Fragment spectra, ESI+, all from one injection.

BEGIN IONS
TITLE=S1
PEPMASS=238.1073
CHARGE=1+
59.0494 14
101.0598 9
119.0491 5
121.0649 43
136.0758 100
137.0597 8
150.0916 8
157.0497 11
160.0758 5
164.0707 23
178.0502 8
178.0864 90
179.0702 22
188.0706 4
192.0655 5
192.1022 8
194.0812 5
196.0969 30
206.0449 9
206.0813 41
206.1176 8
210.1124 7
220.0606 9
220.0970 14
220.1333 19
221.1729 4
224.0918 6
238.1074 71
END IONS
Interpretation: Ion C12H16NO4+, likely [M+H]+ of C12H15NO4; structure open. Class: Carboxylic acids and derivatives. (p = 0.85). Observed at 649 s.
Peak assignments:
- 238.1074 = precursor
- 224.0918 = C11H14NO4+ loss of CH2
- 220.0970 = C12H14NO3+ loss of H2O
- 210.1124 = C11H16NO3+ loss of CO
- 206.0813 = C11H12NO3+ loss of CH4O
- 196.0969 = C10H14NO3+ loss of C2H2O
- 194.0812 = C10H12NO3+ loss of C2H4O
- 192.1022 = C11H14NO2+ loss of CH2O2
- 192.0655 = C10H10NO3+ loss of C2H6O
- 188.0706 = C11H10NO2+ loss of CH6O2
- 179.0702 = C10H11O3+ loss of C2H5NO
- 178.0864 = C10H12NO2+ loss of C2H4O2
- 178.0502 = C9H8NO3+ loss of C3H8O
- 164.0707 = C9H10NO2+ loss of C3H6O2
- 160.0758 = C10H10NO+ loss of C2H6O3
- 157.0497 = C7H9O4+ loss of C5H7N
- 150.0916 = C9H12NO+ loss of C3H4O3
- 137.0597 = C8H9O2+
- 136.0758 = C8H10NO+
- 121.0649 = C8H9O+
- 119.0491 = C8H7O+
- 101.0598 = C5H9O2+
- 59.0494 = C3H7O+

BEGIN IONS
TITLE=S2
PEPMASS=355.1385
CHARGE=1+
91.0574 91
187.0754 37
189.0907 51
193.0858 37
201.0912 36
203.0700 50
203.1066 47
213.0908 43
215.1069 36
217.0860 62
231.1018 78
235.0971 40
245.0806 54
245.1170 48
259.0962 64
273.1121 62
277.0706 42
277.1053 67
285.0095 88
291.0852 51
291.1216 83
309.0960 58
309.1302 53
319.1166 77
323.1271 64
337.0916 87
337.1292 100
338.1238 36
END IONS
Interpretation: Ion C17H23O8+, likely [M+H]+ of C17H22O8; structure open. (p = 0.91). Observed at 650 s.
Peak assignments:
- 337.1292 = C17H21O7+ loss of H2O
- 277.0706 = C14H13O6+ loss of C3H10O2
- 273.1121 = C16H17O4+ loss of CH6O4
- 259.0962 = C15H15O4+ loss of C2H8O4
- 245.1170 = C15H17O3+
- 245.0806 = C14H13O4+
- 235.0971 = C13H15O4+
- 231.1018 = C14H15O3+
- 217.0860 = C13H13O3+
- 215.1069 = C14H15O2+
- 213.0908 = C14H13O2+
- 203.1066 = C13H15O2+
- 203.0700 = C12H11O3+
- 201.0912 = C13H13O2+
- 193.0858 = C11H13O3+
- 189.0907 = C12H13O2+
- 187.0754 = C12H11O2+

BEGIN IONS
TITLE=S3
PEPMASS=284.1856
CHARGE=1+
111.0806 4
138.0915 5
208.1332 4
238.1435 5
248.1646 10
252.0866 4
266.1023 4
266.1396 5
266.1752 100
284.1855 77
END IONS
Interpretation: Composition C15H26NO4+; not identified further. (p = 1.00). Observed at 653 s.
Peak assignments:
- 284.1855 = precursor
- 266.1752 = C15H24NO3+ loss of H2O
- 248.1646 = C15H22NO2+ loss of 2 H2O
- 238.1435 = C13H20NO3+ loss of C2H6O
- 208.1332 = C12H18NO2+ loss of C3H8O2
- 138.0915 = C8H12NO+
- 111.0806 = C7H11O+

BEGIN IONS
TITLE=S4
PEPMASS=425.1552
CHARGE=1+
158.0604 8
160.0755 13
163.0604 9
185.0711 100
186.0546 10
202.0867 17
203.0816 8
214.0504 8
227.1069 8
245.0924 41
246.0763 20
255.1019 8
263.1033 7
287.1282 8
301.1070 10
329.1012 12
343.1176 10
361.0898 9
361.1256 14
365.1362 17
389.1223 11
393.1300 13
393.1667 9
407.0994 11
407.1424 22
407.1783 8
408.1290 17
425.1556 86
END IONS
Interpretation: Ion C19H25N2O9+, likely [M+H]+ of C19H24N2O9; structure open. (p = 0.71). Observed at 653 s.
Peak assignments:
- 425.1556 = precursor
- 408.1290 = C19H22NO9+ loss of NH3
- 393.1300 = C18H21N2O8+ loss of CH4O
- 301.1070 = C17H17O5+
- 287.1282 = C17H19O4+
- 263.1033 = C13H15N2O4+
- 255.1019 = C16H15O3+
- 246.0763 = C13H12NO4+
- 245.0924 = C13H13N2O3+
- 227.1069 = C15H15O2+
- 214.0504 = C12H8NO3+
- 203.0816 = C11H11N2O2+
- 202.0867 = C12H12NO2+
- 186.0546 = C11H8NO2+
- 185.0711 = C11H9N2O+
- 163.0604 = C6H11O5+
- 160.0755 = C10H10NO+
- 158.0604 = C10H8NO+

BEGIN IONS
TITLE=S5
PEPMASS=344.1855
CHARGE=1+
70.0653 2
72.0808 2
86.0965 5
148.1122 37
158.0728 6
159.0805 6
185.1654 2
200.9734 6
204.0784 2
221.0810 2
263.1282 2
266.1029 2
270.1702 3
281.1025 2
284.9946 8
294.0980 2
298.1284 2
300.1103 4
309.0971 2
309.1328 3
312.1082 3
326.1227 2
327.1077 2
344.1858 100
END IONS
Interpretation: Composition C20H26NO4+; not identified further. (p = 0.91). Observed at 655 s.
Peak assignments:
- 344.1858 = precursor
- 263.1282 = C15H19O4+ loss of C5H7N
- 221.0810 = C12H13O4+
- 159.0805 = C11H11O+
- 158.0728 = C11H10O+•
- 148.1122 = C10H14N+
- 86.0965 = C5H12N+
- 72.0808 = C4H10N+
- 70.0653 = C4H8N+

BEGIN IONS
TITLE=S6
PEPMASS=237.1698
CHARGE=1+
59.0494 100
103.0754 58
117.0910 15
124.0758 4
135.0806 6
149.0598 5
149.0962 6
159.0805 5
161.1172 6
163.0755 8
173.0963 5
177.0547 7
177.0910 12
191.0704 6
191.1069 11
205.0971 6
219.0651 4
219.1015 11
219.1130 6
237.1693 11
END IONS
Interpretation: Ion C11H25O5+, likely [M+H]+ of C11H24O5; structure open. Class: Organooxygen compounds. (p = 0.99). Observed at 658 s.
Peak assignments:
- 237.1693 = precursor
- 161.1172 = C8H17O3+ loss of C3H8O2
- 149.0962 = C10H13O+ loss of CH12O4
- 135.0806 = C9H11O+
- 117.0910 = C6H13O2+
- 103.0754 = C5H11O2+
- 59.0494 = C3H7O+

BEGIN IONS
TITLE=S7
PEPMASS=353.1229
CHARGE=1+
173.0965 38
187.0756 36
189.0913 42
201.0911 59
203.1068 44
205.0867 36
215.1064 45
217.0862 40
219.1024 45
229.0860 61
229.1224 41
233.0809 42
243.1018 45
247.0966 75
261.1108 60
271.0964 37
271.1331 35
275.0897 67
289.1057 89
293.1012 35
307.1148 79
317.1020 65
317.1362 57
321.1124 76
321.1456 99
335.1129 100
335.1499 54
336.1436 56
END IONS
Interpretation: Ion C17H21O8+, likely [M+H]+ of C17H20O8; structure open. (p = 0.92). Observed at 661 s.
Peak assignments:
- 335.1129 = C17H19O7+ loss of H2O
- 317.1020 = C17H17O6+ loss of 2 H2O
- 293.1012 = C15H17O6+ loss of C2H4O2
- 271.0964 = C16H15O4+ loss of CH6O4
- 247.0966 = C14H15O4+
- 243.1018 = C15H15O3+
- 233.0809 = C13H13O4+
- 229.1224 = C15H17O2+
- 229.0860 = C14H13O3+
- 219.1024 = C13H15O3+
- 217.0862 = C13H13O3+
- 215.1064 = C14H15O2+
- 205.0867 = C12H13O3+
- 203.1068 = C13H15O2+
- 201.0911 = C13H13O2+
- 189.0913 = C12H13O2+
- 187.0756 = C12H11O2+
- 173.0965 = C12H13O+

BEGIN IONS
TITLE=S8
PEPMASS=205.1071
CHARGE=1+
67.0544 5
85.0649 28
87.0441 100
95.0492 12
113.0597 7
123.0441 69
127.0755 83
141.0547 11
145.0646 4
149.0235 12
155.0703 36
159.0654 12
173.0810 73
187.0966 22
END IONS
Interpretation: Ion C9H17O5+, likely [M+H]+ of C9H16O5; structure open. (p = 0.98). Observed at 663 s.
Peak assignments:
- 187.0966 = C9H15O4+ loss of H2O
- 173.0810 = C8H13O4+ loss of CH4O
- 159.0654 = C7H11O4+ loss of C2H6O
- 155.0703 = C8H11O3+ loss of CH6O2
- 141.0547 = C7H9O3+ loss of C2H8O2
- 127.0755 = C7H11O2+ loss of C2H6O3
- 123.0441 = C7H7O2+ loss of C2H10O3
- 113.0597 = C6H9O2+ loss of C3H8O3
- 95.0492 = C6H7O+
- 87.0441 = C4H7O2+
- 85.0649 = C5H9O+
- 67.0544 = C5H7+

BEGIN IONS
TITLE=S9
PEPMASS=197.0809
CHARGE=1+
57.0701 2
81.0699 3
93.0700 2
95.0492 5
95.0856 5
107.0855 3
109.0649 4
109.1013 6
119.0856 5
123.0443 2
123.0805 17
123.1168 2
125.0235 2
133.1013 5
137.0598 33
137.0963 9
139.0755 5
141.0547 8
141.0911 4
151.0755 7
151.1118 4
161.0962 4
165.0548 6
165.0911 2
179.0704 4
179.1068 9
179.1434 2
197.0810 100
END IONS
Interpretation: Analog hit: Genipin | COC(=O)C1=COC(O)C2C(CO)=CCC12 | [M+H-H2O]+ | delta -12.0000 | -C. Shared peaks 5, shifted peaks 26. That gives C10H13O4+. The formula is firmer than the structure. Observed at 664 s.
Peak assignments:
- 197.0810 = precursor
- 179.0704 = C10H11O3+ loss of H2O
- 165.0548 = C9H9O3+ loss of CH4O
- 151.0755 = C9H11O2+ loss of CH2O2
- 141.0911 = C8H13O2+ loss of C2O2
- 141.0547 = C7H9O3+ loss of C3H4O
- 139.0755 = C8H11O2+ loss of C2H2O2
- 137.0598 = C8H9O2+ loss of C2H4O2
- 123.0805 = C8H11O+ loss of C2H2O3
- 119.0856 = C9H11+ loss of CH2O4
- 109.1013 = C8H13+ loss of C2O4
- 109.0649 = C7H9O+ loss of C3H4O3
- 107.0855 = C8H11+ loss of C2H2O4
- 95.0856 = C7H11+
- 95.0492 = C6H7O+
- 93.0700 = C7H9+

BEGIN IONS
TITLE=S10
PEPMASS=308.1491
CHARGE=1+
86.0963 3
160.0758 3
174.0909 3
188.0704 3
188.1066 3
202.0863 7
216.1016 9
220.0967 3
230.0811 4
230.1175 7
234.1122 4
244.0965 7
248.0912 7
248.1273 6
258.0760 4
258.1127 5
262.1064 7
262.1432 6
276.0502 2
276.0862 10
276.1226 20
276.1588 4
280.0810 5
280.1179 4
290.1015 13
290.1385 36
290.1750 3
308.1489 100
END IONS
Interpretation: Composition C16H22NO5+; not identified further. (p = 1.00). Observed at 664 s.
Peak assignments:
- 308.1489 = precursor
- 290.1385 = C16H20NO4+ loss of H2O
- 280.1179 = C14H18NO5+ loss of C2H4
- 276.1226 = C15H18NO4+ loss of CH4O
- 262.1432 = C15H20NO3+ loss of CH2O2
- 258.1127 = C15H16NO3+ loss of CH6O2
- 248.1273 = C14H18NO3+ loss of C2H4O2
- 248.0912 = C13H14NO4+ loss of C3H8O
- 244.0965 = C14H14NO3+ loss of C2H8O2
- 234.1122 = C13H16NO3+ loss of C3H6O2
- 230.1175 = C14H16NO2+ loss of C2H6O3
- 230.0811 = C13H12NO3+ loss of C3H10O2
- 220.0967 = C12H14NO3+ loss of C4H8O2
- 216.1016 = C13H14NO2+ loss of C3H8O3
- 202.0863 = C12H12NO2+
- 188.1066 = C12H14NO+
- 188.0704 = C11H10NO2+
- 174.0909 = C11H12NO+
- 160.0758 = C10H10NO+
- 86.0963 = C5H12N+

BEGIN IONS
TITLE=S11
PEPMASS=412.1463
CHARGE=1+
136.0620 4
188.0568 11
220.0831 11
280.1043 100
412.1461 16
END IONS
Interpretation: Ion C16H22N5O8+, likely [M+H]+ of C16H21N5O8; structure open. Class: Purine nucleosides. (p = 0.99). Observed at 667 s.
Peak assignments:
- 412.1461 = precursor
- 280.1043 = C11H14N5O4+
- 220.0831 = C9H10N5O2+
- 188.0568 = C8H6N5O+
- 136.0620 = C5H6N5+
Structure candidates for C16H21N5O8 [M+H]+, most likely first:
- COC(=O)CC(Nc1ncnc2c1ncn2C1OC(CO)C(O)C1O)C(=O)OC (in silico), p=0.17
- something else, p=0.83

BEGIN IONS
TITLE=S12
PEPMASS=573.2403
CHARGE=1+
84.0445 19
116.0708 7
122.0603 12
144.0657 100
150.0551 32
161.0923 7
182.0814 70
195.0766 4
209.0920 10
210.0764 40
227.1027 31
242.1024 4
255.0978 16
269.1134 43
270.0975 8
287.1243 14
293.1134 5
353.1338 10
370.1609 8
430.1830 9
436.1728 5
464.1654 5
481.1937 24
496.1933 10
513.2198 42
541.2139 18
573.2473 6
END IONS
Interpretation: Composition C24H37N4O12+; not identified further. Class: Carboxylic acids and derivatives. (p = 0.91). Observed at 668 s.
Peak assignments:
- 573.2473 = precursor
- 541.2139 = C23H33N4O11+ loss of CH4O
- 513.2198 = C22H33N4O10+ loss of C2H4O2
- 496.1933 = C22H30N3O10+ loss of C2H7NO2
- 481.1937 = C21H29N4O9+ loss of C3H8O3
- 464.1654 = C21H26N3O9+
- 430.1830 = C18H28N3O9+
- 370.1609 = C16H24N3O7+
- 353.1338 = C16H21N2O7+
- 293.1134 = C14H17N2O5+
- 287.1243 = C12H19N2O6+
- 270.0975 = C12H16NO6+
- 269.1134 = C12H17N2O5+
- 255.0978 = C11H15N2O5+
- 242.1024 = C11H16NO5+
- 227.1027 = C10H15N2O4+
- 210.0764 = C10H12NO4+
- 209.0920 = C10H13N2O3+
- 195.0766 = C9H11N2O3+
- 182.0814 = C9H12NO3+
- 161.0923 = C6H13N2O3+
- 150.0551 = C8H8NO2+
- 144.0657 = C6H10NO3+
- 122.0603 = C7H8NO+
- 116.0708 = C5H10NO2+
- 84.0445 = C4H6NO+

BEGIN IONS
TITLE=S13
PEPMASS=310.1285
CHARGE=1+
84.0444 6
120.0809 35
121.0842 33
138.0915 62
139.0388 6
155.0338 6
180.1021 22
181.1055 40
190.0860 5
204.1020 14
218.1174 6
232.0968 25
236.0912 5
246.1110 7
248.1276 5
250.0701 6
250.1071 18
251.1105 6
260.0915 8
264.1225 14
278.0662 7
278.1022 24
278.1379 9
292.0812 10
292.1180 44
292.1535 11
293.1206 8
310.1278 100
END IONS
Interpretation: Composition C15H20NO6+; not identified further. (p = 1.00). Observed at 670 s.
Peak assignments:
- 310.1278 = precursor
- 292.1180 = C15H18NO5+ loss of H2O
- 278.1022 = C14H16NO5+ loss of CH4O
- 264.1225 = C14H18NO4+ loss of CH2O2
- 260.0915 = C14H14NO4+ loss of CH6O2
- 250.1071 = C13H16NO4+ loss of C2H4O2
- 248.1276 = C14H18NO3+ loss of CH2O3
- 236.0912 = C12H14NO4+ loss of C3H6O2
- 232.0968 = C13H14NO3+ loss of C2H6O3
- 218.1174 = C13H16NO2+ loss of C2H4O4
- 204.1020 = C12H14NO2+
- 190.0860 = C11H12NO2+
- 180.1021 = C10H14NO2+
- 155.0338 = C7H7O4+
- 139.0388 = C7H7O3+
- 138.0915 = C8H12NO+
- 120.0809 = C8H10N+
- 84.0444 = C4H6NO+

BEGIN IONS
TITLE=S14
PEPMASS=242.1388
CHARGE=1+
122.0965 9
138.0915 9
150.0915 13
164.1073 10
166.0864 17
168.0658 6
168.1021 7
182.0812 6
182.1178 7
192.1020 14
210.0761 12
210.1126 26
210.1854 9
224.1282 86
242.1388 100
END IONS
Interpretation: Ion C12H20NO4+, likely [M+H]+ of C12H19NO4; structure open. (p = 0.90). Observed at 670 s.
Peak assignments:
- 242.1388 = precursor
- 224.1282 = C12H18NO3+ loss of H2O
- 210.1126 = C11H16NO3+ loss of CH4O
- 192.1020 = C11H14NO2+ loss of CH6O2
- 182.1178 = C10H16NO2+ loss of C2H4O2
- 182.0812 = C9H12NO3+ loss of C3H8O
- 168.1021 = C9H14NO2+ loss of C3H6O2
- 168.0658 = C8H10NO3+ loss of C4H10O
- 166.0864 = C9H12NO2+ loss of C3H8O2
- 164.1073 = C10H14NO+ loss of C2H6O3
- 150.0915 = C9H12NO+ loss of C3H8O3
- 138.0915 = C8H12NO+
- 122.0965 = C8H12N+

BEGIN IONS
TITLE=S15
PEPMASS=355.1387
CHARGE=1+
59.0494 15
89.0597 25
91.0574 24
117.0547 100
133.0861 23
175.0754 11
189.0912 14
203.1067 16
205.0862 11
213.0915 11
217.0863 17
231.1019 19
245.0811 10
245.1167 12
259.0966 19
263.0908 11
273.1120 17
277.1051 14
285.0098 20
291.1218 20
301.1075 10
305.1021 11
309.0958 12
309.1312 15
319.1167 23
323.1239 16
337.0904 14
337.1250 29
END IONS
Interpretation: Ion C17H23O8+, likely [M+H]+ of C17H22O8; structure open. (p = 0.97). Observed at 671 s.
Peak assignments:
- 305.1021 = C16H17O6+ loss of CH6O2
- 301.1075 = C17H17O5+ loss of 3 H2O
- 273.1120 = C16H17O4+ loss of CH6O4
- 263.0908 = C14H15O5+ loss of C3H8O3
- 259.0966 = C15H15O4+ loss of C2H8O4
- 245.1167 = C15H17O3+
- 245.0811 = C14H13O4+
- 231.1019 = C14H15O3+
- 217.0863 = C13H13O3+
- 213.0915 = C14H13O2+
- 205.0862 = C12H13O3+
- 203.1067 = C13H15O2+
- 189.0912 = C12H13O2+
- 175.0754 = C11H11O2+
- 133.0861 = C6H13O3+
- 117.0547 = C5H9O3+
- 89.0597 = C4H9O2+
- 59.0494 = C3H7O+

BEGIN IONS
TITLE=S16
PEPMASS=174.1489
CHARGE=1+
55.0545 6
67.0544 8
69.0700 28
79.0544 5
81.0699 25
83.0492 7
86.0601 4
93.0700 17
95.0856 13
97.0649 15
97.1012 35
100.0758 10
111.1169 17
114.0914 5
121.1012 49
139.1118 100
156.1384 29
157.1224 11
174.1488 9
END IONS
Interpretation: Composition C9H20NO2+; not identified further. Class: Fatty Acyls. (p = 1.00). Observed at 674 s.
Peak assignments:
- 174.1488 = precursor
- 157.1224 = C9H17O2+ loss of NH3
- 156.1384 = C9H18NO+ loss of H2O
- 139.1118 = C9H15O+ loss of H2O + NH3
- 121.1012 = C9H13+ loss of 2 H2O + NH3
- 114.0914 = C6H12NO+ loss of C3H8O
- 111.1169 = C8H15+ loss of CH5NO2
- 100.0758 = C5H10NO+ loss of C4H10O
- 97.1012 = C7H13+ loss of C2H7NO2
- 97.0649 = C6H9O+ loss of C3H11NO
- 95.0856 = C7H11+ loss of C2H9NO2
- 93.0700 = C7H9+ loss of C2H11NO2
- 86.0601 = C4H8NO+ loss of C5H12O
- 83.0492 = C5H7O+ loss of C4H13NO
- 81.0699 = C6H9+ loss of C3H11NO2
- 79.0544 = C6H7+ loss of C3H13NO2
- 69.0700 = C5H9+
- 67.0544 = C5H7+
- 55.0545 = C4H7+

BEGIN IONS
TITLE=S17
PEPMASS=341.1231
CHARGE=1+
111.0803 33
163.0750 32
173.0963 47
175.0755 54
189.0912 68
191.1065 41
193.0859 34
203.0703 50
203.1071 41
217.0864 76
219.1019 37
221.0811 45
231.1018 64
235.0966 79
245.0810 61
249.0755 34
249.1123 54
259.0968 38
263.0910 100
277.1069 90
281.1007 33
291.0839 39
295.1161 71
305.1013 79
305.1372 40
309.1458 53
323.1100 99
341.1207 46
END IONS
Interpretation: Ion C16H21O8+, likely [M+H]+ of C16H20O8; structure open. (p = 0.93). Observed at 675 s.
Peak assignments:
- 341.1207 = precursor
- 305.1013 = C16H17O6+ loss of 2 H2O
- 277.1069 = C15H17O5+ loss of CH2O2 + H2O
- 263.0910 = C14H15O5+ loss of C2H6O3
- 259.0968 = C15H15O4+ loss of CH6O4
- 249.1123 = C14H17O4+ loss of C2H4O4
- 249.0755 = C13H13O5+ loss of C3H8O3
- 245.0810 = C14H13O4+ loss of C2H8O4
- 235.0966 = C13H15O4+
- 231.1018 = C14H15O3+
- 221.0811 = C12H13O4+
- 219.1019 = C13H15O3+
- 217.0864 = C13H13O3+
- 203.1071 = C13H15O2+
- 203.0703 = C12H11O3+
- 193.0859 = C11H13O3+
- 191.1065 = C12H15O2+
- 189.0912 = C12H13O2+
- 175.0755 = C11H11O2+
- 173.0963 = C12H13O+
- 163.0750 = C10H11O2+
- 111.0803 = C7H11O+

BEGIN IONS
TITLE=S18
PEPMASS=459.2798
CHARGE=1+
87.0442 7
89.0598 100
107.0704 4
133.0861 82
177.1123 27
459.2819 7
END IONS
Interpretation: C20H42O11, [M+H]+: decaethylene glycol or an isomer (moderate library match). OCCOCCOCCOCCOCCOCCOCCOCCOCCOCCO. Observed at 679 s.
Peak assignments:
- 459.2819 = precursor
- 177.1123 = C8H17O4+
- 133.0861 = C6H13O3+
- 107.0704 = C4H11O3+
- 89.0598 = C4H9O2+
- 87.0442 = C4H7O2+

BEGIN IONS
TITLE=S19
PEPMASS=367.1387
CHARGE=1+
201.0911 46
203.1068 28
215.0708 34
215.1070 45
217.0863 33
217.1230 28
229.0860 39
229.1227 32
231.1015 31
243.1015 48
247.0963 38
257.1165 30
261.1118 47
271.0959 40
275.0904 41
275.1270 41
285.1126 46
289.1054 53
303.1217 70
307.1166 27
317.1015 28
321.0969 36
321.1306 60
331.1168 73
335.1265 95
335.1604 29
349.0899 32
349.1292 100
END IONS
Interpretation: Ion C18H23O8+, likely [M+H]+ of C18H22O8; structure open. (p = 0.97). Observed at 680 s.
Peak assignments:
- 349.1292 = C18H21O7+ loss of H2O
- 321.0969 = C16H17O7+ loss of C2H6O
- 317.1015 = C17H17O6+ loss of CH6O2
- 285.1126 = C17H17O4+ loss of CH6O4
- 271.0959 = C16H15O4+ loss of C2H8O4
- 261.1118 = C15H17O4+
- 257.1165 = C16H17O3+
- 247.0963 = C14H15O4+
- 243.1015 = C15H15O3+
- 231.1015 = C14H15O3+
- 229.1227 = C15H17O2+
- 229.0860 = C14H13O3+
- 217.1230 = C14H17O2+
- 217.0863 = C13H13O3+
- 215.1070 = C14H15O2+
- 215.0708 = C13H11O3+
- 203.1068 = C13H15O2+
- 201.0911 = C13H13O2+

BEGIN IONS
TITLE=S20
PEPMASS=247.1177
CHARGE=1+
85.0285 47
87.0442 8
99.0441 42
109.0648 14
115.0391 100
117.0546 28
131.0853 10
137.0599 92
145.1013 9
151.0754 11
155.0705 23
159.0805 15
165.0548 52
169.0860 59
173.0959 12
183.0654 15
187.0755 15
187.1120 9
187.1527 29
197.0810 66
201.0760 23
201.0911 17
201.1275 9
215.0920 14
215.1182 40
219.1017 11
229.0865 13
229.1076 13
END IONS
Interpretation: Ion C11H19O6+, likely [M+H]+ of C11H18O6; structure open. (p = 0.86). Observed at 680 s.
Peak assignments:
- 229.1076 = C11H17O5+ loss of H2O
- 215.0920 = C10H15O5+ loss of CH4O
- 201.0760 = C9H13O5+ loss of C2H6O
- 197.0810 = C10H13O4+ loss of CH6O2
- 183.0654 = C9H11O4+ loss of C2H8O2
- 169.0860 = C9H13O3+ loss of C2H6O3
- 165.0548 = C9H9O3+ loss of C2H10O3
- 155.0705 = C8H11O3+ loss of C3H8O3
- 151.0754 = C9H11O2+ loss of C2H8O4
- 137.0599 = C8H9O2+
- 131.0853 = C10H11+
- 117.0546 = C5H9O3+
- 115.0391 = C5H7O3+
- 109.0648 = C7H9O+
- 99.0441 = C5H7O2+
- 87.0442 = C4H7O2+
- 85.0285 = C4H5O2+

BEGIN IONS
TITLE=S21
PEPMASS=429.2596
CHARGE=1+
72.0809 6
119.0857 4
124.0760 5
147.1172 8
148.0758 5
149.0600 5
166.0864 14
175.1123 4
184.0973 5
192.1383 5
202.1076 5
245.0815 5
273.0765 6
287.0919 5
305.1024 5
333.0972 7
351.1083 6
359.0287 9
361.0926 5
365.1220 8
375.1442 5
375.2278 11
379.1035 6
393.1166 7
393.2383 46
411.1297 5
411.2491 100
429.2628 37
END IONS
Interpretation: Best formula C21H36N2O7 as [M+H]+; not identified further. Observed at 681 s.
Peak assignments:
- 429.2628 = precursor
- 411.2491 = C21H35N2O6+ loss of H2O
- 393.2383 = C21H33N2O5+ loss of 2 H2O
- 375.2278 = C21H31N2O4+ loss of 3 H2O
- 202.1076 = C9H16NO4+
- 192.1383 = C12H18NO+
- 184.0973 = C9H14NO3+
- 175.1123 = C12H15O+
- 166.0864 = C9H12NO2+
- 149.0600 = C9H9O2+
- 148.0758 = C9H10NO+
- 147.1172 = C11H15+
- 124.0760 = C7H10NO+
- 119.0857 = C9H11+
- 72.0809 = C4H10N+

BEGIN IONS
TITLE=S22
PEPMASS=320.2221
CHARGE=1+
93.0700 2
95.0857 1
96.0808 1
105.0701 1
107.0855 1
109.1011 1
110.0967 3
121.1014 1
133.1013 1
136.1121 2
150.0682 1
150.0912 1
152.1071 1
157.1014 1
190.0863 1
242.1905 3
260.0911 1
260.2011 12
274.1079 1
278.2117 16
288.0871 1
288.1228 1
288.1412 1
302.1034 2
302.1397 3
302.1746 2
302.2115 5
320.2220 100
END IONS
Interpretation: Composition C19H30NO3+; not identified further. (p = 1.00). Observed at 682 s.
Peak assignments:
- 320.2220 = precursor
- 302.2115 = C19H28NO2+ loss of H2O
- 278.2117 = C17H28NO2+ loss of C2H2O
- 260.2011 = C17H26NO+ loss of C2H4O2
- 242.1905 = C17H24N+ loss of C2H6O3
- 190.0863 = C11H12NO2+
- 157.1014 = C12H13+
- 152.1071 = C9H14NO+
- 150.0912 = C9H12NO+
- 136.1121 = C9H14N+
- 133.1013 = C10H13+
- 121.1014 = C9H13+
- 110.0967 = C7H12N+
- 109.1011 = C8H13+
- 107.0855 = C8H11+
- 105.0701 = C8H9+
- 96.0808 = C6H10N+
- 95.0857 = C7H11+
- 93.0700 = C7H9+

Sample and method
Source given for the study: environmental samples
Preparation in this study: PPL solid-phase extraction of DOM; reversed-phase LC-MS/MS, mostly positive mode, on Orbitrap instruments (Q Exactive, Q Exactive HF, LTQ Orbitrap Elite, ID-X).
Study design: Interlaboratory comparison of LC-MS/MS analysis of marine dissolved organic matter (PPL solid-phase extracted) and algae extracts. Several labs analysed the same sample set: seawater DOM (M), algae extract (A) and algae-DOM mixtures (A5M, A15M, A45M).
Method: laboratory 24
Extract: PPL solid-phase extraction
Material: algae extract 45% in marine DOM
Data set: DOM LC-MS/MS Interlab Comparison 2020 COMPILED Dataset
